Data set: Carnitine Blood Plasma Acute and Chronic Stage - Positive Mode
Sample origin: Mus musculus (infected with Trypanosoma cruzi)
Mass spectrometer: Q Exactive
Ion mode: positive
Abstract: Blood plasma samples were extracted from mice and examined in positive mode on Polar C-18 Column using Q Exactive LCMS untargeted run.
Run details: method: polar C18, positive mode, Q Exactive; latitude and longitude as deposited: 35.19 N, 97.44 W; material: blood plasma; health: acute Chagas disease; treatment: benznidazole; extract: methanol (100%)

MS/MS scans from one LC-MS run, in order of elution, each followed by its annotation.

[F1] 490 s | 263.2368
263.236 / 100 "precursor"; 81.070 / 71 "C6H9+"; 95.086 / 70 "C7H11+"; 67.055 / 61 "C5H7+"; 245.226 / 36 "C18H29+ loss of H2O";
109.101 / 32 "C8H13+"; 93.070 / 23 "C7H9+"; 119.086 / 16 "C9H11+"; 107.086 / 16 "C8H11+"; 133.101 / 16 "C10H13+";
121.101 / 15 "C9H13+"; 79.055 / 14 "C6H7+"; 55.055 / 14 "C4H7+"; 69.070 / 14 "C5H9+"; 123.117 / 14 "C9H15+";
91.055 / 13 "C7H7+"; 161.132 / 13 "C12H17+"; 57.071 / 13 "C4H9+"
The ion is C18H31O+. Likely class: Fatty Acyls. Confidence 1.00.

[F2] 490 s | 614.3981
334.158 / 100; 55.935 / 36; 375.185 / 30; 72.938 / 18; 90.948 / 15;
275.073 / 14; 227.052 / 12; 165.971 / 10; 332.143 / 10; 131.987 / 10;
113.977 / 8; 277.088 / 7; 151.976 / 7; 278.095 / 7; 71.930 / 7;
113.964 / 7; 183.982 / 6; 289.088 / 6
No annotation.

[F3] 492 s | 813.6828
184.073 / 100 "C5H15NO4P+"; 86.097 / 30 "C5H12N+"; 125.000 / 22 "C2H6O4P+"; 60.081 / 6 "C3H10N+"; 185.077 / 3;
71.074 / 3; 98.985 / 3; 104.107 / 2; 87.100 / 1
[M+H]+ of SM 42:2;O2, C47H93N2O6P (rule-based lipid annotation).
